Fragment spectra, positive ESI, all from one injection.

spec = Spectrum(spectrumId=1, precursor=153.1385, precursorCharge="1+", peaks=[(68.0500,2,"C4H6N+"),(70.0659,2,"C4H8N+"),(88.9371,1),(92.9320,4),(93.0705,1,"C7H9+"),(97.1014,1,"C7H13+"),(98.0969,4,"C6H12N+"),(107.0859,1,"C8H11+"),(111.0918,21,"C6H11N2+"),(112.0954,3),(116.9681,12),(124.0994,3),(138.1146,1),(153.1385,100,"C9H17N2+ precursor")])
Ion formula C9H17N2+; adduct and structure open. Observed at 147 s.

spec = Spectrum(spectrumId=2, precursor=620.4367, precursorCharge="1+", peaks=[(57.0707,41,"C4H9+"),(87.0446,17,"C4H7O2+"),(89.0602,100,"C4H9O2+"),(121.0649,29,"C8H9O+"),(133.0859,50,"C6H13O3+"),(147.0803,15,"C10H11O+"),(149.0960,6,"C10H13O+"),(165.0908,12,"C10H13O2+"),(177.1121,15,"C8H17O4+"),(233.1897,31,"C16H25O+"),(277.2158,28),(491.2841,6),(603.4100,44),(620.4361,76,"C32H62NO10+ precursor")])
Likely formula C32H58O10 ([M+NH4]+, ion C32H62NO10+). Observed at 170 s.
Chance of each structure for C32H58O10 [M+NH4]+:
Igepal CA, CC(C)(C)CC(C)(C)c1ccc(OCCOCCOCCOCCOCCOCCOCCOCCOCCO)cc1: 0.48
CCCCCCCCc1ccc(OCCOCCOCCOCCOCCOCCOCCOCCOCCO)cc1: 0.10
not listed: 0.42

spec = Spectrum(spectrumId=3, precursor=796.5412, precursorCharge="1+", peaks=[(57.0707,37,"C4H9+"),(87.0445,28,"C4H7O2+"),(89.0602,100,"C4H9O2+"),(121.0649,23,"C8H9O+"),(131.0699,7,"C6H11O3+"),(133.0858,51,"C6H13O3+"),(147.0803,16,"C10H11O+"),(149.0961,6,"C10H13O+"),(165.0908,10,"C10H13O2+"),(177.1123,14,"C8H17O4+"),(233.1894,29),(277.2160,28,"C18H29O2+"),(779.5160,15,"C40H75O14+"),(796.5403,62,"C40H78NO14+ precursor")])
Likely formula C40H74O14 ([M+NH4]+, ion C40H78NO14+). Likely class: Benzene and substituted derivatives. Observed at 161 s.
Chance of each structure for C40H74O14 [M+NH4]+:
Triton X-100.13, CC(C)(C)CC(C)(C)c1ccc(OCCOCCOCCOCCOCCOCCOCCOCCOCCOCCOCCOCCOCCO)cc1: 0.48
CCCCCCCCc1ccc(OCCOCCOCCOCCOCCOCCOCCOCCOCCOCCOCCOCCOCCO)cc1: 0.15
not listed: 0.37

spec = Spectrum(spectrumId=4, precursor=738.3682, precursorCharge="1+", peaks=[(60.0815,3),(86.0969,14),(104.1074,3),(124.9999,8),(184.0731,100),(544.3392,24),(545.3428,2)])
No confident match or formula. Observed at 184 s.

spec = Spectrum(spectrumId=5, precursor=263.1275, precursorCharge="1+", peaks=[(55.0550,16,"C4H7+"),(69.0342,76,"C4H5O+"),(71.0499,9,"C4H7O+"),(83.0497,58,"C5H7O+"),(85.0289,48,"C4H5O2+"),(87.0443,4,"C4H7O2+"),(95.0496,70,"C6H7O+"),(107.0858,4,"C8H11+"),(111.0443,26,"C6H7O2+"),(119.0857,16,"C9H11+"),(129.0545,29,"C6H9O3+"),(133.0650,9,"C9H9O+"),(135.0802,20,"C9H11O+"),(263.1274,100,"C15H19O4+ precursor")])
Ion formula C15H19O4+; adduct and structure open. Observed at 162 s.

spec = Spectrum(spectrumId=6, precursor=324.2166, precursorCharge="1+", peaks=[(57.0708,18,"C4H9+"),(69.0705,2),(71.0437,2),(92.0183,4),(92.0241,7),(93.0407,3),(95.0857,3),(123.0239,3),(149.0231,100,"C8H5O3+"),(156.8383,2),(205.0855,10),(239.0077,3),(264.9869,4),(279.1585,6)])
Likely formula C18H26O4 ([M+NH4]+, ion C18H30NO4+). Likely class: Benzene and substituted derivatives. Observed at 175 s.

spec = Spectrum(spectrumId=7, precursor=384.3107, precursorCharge="1+", peaks=[(60.0815,11,"C3H10N+"),(81.0702,4),(83.0860,3),(85.0289,100,"C4H5O2+"),(97.0650,3),(144.1016,3),(157.0493,4,"C7H9O4+"),(227.0467,4),(283.1090,7),(339.1716,4),(384.3096,58,"C22H42NO4+ precursor")])
CAR 15:1, C22H41NO4, [M+H]+; acylcarnitine by its class-specific fragments. Observed at 168 s.

spec = Spectrum(spectrumId=8, precursor=398.3262, precursorCharge="1+", peaks=[(60.0815,9,"C3H10N+"),(81.0705,2),(85.0289,100,"C4H5O2+"),(119.0856,26,"C9H11+"),(120.0888,7),(128.1071,3),(133.0650,4),(144.1020,4),(339.2531,2),(398.3257,58,"C23H44NO4+ precursor")])
Lipid: CAR 16:1 (C23H43NO4, [M+H]+). Observed at 180 s.

spec = Spectrum(spectrumId=9, precursor=810.5568, precursorCharge="1+", peaks=[(57.0707,15,"C4H9+"),(71.0862,37,"C5H11+"),(85.1018,22,"C6H13+"),(87.0446,26,"C4H7O2+"),(89.0602,100,"C4H9O2+"),(121.0647,16,"C8H9O+"),(131.0703,9,"C6H11O3+"),(133.0858,46,"C6H13O3+"),(147.0802,9,"C10H11O+"),(177.1120,11,"C8H17O4+"),(247.2051,24),(291.2313,21),(793.5305,19,"C41H77O14+"),(810.5565,50,"C41H80NO14+ precursor")])
Likely formula C41H76O14 ([M+NH4]+, ion C41H80NO14+). Likely class: Phenol ethers. Observed at 181 s.
Chance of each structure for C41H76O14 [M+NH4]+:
CCCCCCCCCc1ccc(OCCOCCOCCOCCOCCOCCOCCOCCOCCOCCOCCOCCOCCO)cc1: 0.46
CCCCCCC(C)(C)c1ccc(OCCOCCOCCOCCOCCOCCOCCOCCOCCOCCOCCOCCOCCO)cc1: 0.07
CCC(C)CCC(CC)c1ccc(OCCOCCOCCOCCOCCOCCOCCOCCOCCOCCOCCOCCOCCO)cc1: 0.05
CCCCCC(C)(CC)c1ccc(OCCOCCOCCOCCOCCOCCOCCOCCOCCOCCOCCOCCOCCO)cc1: 0.04
not listed: 0.38

spec = Spectrum(spectrumId=10, precursor=396.3108, precursorCharge="1+", peaks=[(60.0816,13,"C3H10N+"),(67.0549,2),(69.0705,7,"C5H9+"),(81.0704,5,"C6H9+"),(83.0861,4),(85.0289,100,"C4H5O2+"),(95.0860,6,"C7H11+"),(97.1017,2),(107.0861,3),(109.1014,3),(119.0855,13,"C9H11+"),(144.1014,3),(396.3104,71,"C23H42NO4+ precursor")])
Ion formula C23H42NO4+; adduct and structure open. Likely class: Fatty Acyls. Observed at 155 s.

spec = Spectrum(spectrumId=11, precursor=294.2062, precursorCharge="1+", peaks=[(57.0707,17,"C4H9+"),(92.0231,5),(132.0655,27,"C5H10NO3+"),(160.0601,36),(161.0636,3),(161.0958,36,"C11H13O+"),(165.0544,15,"C9H9O3+"),(175.1116,9,"C12H15O+"),(179.1066,10,"C11H15O2+"),(203.1064,29),(221.1170,100,"C13H17O3+"),(222.1206,5),(277.1796,7),(277.2163,9)])
Ion formula C17H28NO3+; adduct and structure open. Observed at 159 s.

spec = Spectrum(spectrumId=12, precursor=334.2949, precursorCharge="1+", peaks=[(58.0659,3,"C3H8N+"),(74.0608,2,"C3H8NO+"),(86.0606,3,"C4H8NO+"),(88.0761,13,"C4H10NO+"),(92.0224,3),(104.0708,2,"C4H10NO2+"),(109.1007,2,"C8H13+"),(132.1019,6,"C6H14NO2+"),(156.1381,2,"C9H18NO+"),(166.1067,2),(242.2478,30,"C15H32NO+"),(286.2744,11,"C17H36NO2+"),(306.1597,6),(334.2947,100,"C18H40NO4+ precursor")])
Ion formula C18H40NO4+; adduct and structure open. Likely class: Organonitrogen compounds. Observed at 144 s.

spec = Spectrum(spectrumId=13, precursor=316.2843, precursorCharge="1+", peaks=[(60.0451,20,"C2H6NO+"),(71.0863,1,"C5H11+"),(83.0864,1,"C6H11+"),(88.0760,1,"C4H10NO+"),(90.0558,2,"C3H8NO2+"),(92.0234,3),(231.0547,11),(243.0567,2),(250.2530,10,"C17H32N+"),(256.2639,2,"C16H34NO+"),(280.2627,2),(289.0599,10),(298.2743,22,"C18H36NO2+"),(316.2845,100,"C18H38NO3+ precursor")])
Likely formula C18H37NO3 ([M+H]+, ion C18H38NO3+). Observed at 171 s.

spec = Spectrum(spectrumId=14, precursor=490.2904, precursorCharge="1+", peaks=[(57.0706,7,"C4H9+"),(86.0969,18,"C5H12N+"),(89.0602,9),(100.1126,6),(104.1073,100,"C5H14NO+"),(121.0646,5),(133.0858,5),(146.9815,21,"C2H5NaO4P+"),(285.2423,10,"C17H33O3+"),(360.2098,3),(431.2163,55),(432.2200,4),(472.3357,8),(490.2901,58,"C22H46NNaO7P+ precursor")])
[M+Na]+ of LPC 14:0, C22H46NO7P; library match, given at the level the spectrum supports. Belongs to lysophosphatidylcholine. Observed at 175 s.

spec = Spectrum(spectrumId=15, precursor=512.3349, precursorCharge="1+", peaks=[(57.0707,6,"C4H9+"),(60.0816,5,"C3H10N+"),(71.0863,5,"C5H11+"),(85.1019,5,"C6H13+"),(86.0969,17,"C5H12N+"),(101.0602,3),(104.1074,10,"C5H14NO+"),(124.9998,10,"C2H6O4P+"),(129.0549,3),(184.0732,100,"C5H15NO4P+"),(494.3239,2),(495.1923,3),(512.3340,24,"C24H51NO8P+ precursor")])
Ion formula C24H51NO8P+; adduct and structure open. Likely class: Glycerophospholipids. Observed at 186 s.

spec = Spectrum(spectrumId=16, precursor=386.3263, precursorCharge="1+", peaks=[(59.0611,20),(60.0815,8,"C3H10N+"),(85.0289,100,"C4H5O2+"),(85.1015,2),(92.0215,9),(109.1015,2),(112.0996,15),(119.0856,7,"C9H11+"),(172.0292,4),(258.0293,9),(302.0185,18),(327.2522,3),(346.0080,21),(386.3258,55,"C22H44NO4+ precursor")])
Fragments are those of a acylcarnitine. Mass fits CAR 15:0, C22H43NO4, as [M+H]+. The spectrum gives chain length, not branching or attachment site. Observed at 176 s.

spec = Spectrum(spectrumId=17, precursor=422.3261, precursorCharge="1+", peaks=[(60.0816,16,"C3H10N+"),(67.0549,17,"C5H7+"),(69.0705,4),(81.0705,23,"C6H9+"),(85.0289,100,"C4H5O2+"),(92.0244,3),(95.0860,20,"C7H11+"),(109.1013,11,"C8H13+"),(123.1168,6,"C9H15+"),(144.1018,4,"C7H14NO2+"),(422.3260,88,"C25H44NO4+ precursor")])
Ion formula C25H44NO4+; adduct and structure open. Likely class: Fatty Acyls. Observed at 166 s.

spec = Spectrum(spectrumId=18, precursor=318.3000, precursorCharge="1+", peaks=[(56.0502,3,"C3H6N+"),(57.0707,3,"C4H9+"),(74.0606,5,"C3H8NO+"),(88.0764,22,"C4H10NO+"),(92.0199,10),(93.0053,3),(112.9880,3),(122.0818,5,"C4H12NO3+"),(123.1171,3,"C9H15+"),(270.2794,35,"C17H36NO+"),(300.2880,3),(318.2997,100,"C18H40NO3+ precursor")])
Ion formula C18H40NO3+; adduct and structure open. Observed at 188 s.
Chance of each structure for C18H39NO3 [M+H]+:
N,N-bis(2-hydroxyethyl)tetradecan-1-amine oxide, CCCCCCCCCCCCCC[N+]([O-])(CCO)CCO: 0.27
not listed: 0.73

spec = Spectrum(spectrumId=19, precursor=664.4630, precursorCharge="1+", peaks=[(57.0707,37,"C4H9+"),(87.0446,19,"C4H7O2+"),(89.0602,100,"C4H9O2+"),(121.0649,25,"C8H9O+"),(131.0704,6,"C6H11O3+"),(133.0858,48,"C6H13O3+"),(147.0803,15,"C10H11O+"),(165.0908,12,"C10H13O2+"),(177.1124,12,"C8H17O4+"),(233.1895,27),(277.2158,30),(647.4357,34),(648.4382,7),(664.4619,78,"C34H66NO11+ precursor")])
Likely formula C34H62O11 ([M+NH4]+, ion C34H66NO11+). Observed at 164 s.
Chance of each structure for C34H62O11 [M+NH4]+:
Oxtoxynol-10, CC(C)(C)CC(C)(C)c1ccc(OCCOCCOCCOCCOCCOCCOCCOCCOCCOCCO)cc1: 0.48
CCCCCCCCc1ccc(OCCOCCOCCOCCOCCOCCOCCOCCOCCOCCO)cc1: 0.10
not listed: 0.42

spec = Spectrum(spectrumId=20, precursor=300.2015, precursorCharge="1+", peaks=[(87.0446,2),(89.0602,100,"C4H9O2+ from *CCOCCO"),(106.0653,6),(133.0859,47,"C6H13O3+ from *CCOCCOCCO"),(177.1119,17),(195.1228,3),(239.1478,4),(283.1747,69),(284.1785,4)])
Best structure, with high confidence: Hexaethylene glycol, OCCOCCOCCOCCOCCOCCO (C12H26O7, [M+NH4]+). Likely class: Organooxygen compounds. Observed at 171 s.
Chance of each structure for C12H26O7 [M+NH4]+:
Hexaethylene glycol, OCCOCCOCCOCCOCCOCCO: 0.94
not listed: 0.06

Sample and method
Instrument: Q-Exactive MS
Study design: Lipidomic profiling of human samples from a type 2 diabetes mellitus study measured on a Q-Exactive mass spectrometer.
Run type: pooled QC
Project: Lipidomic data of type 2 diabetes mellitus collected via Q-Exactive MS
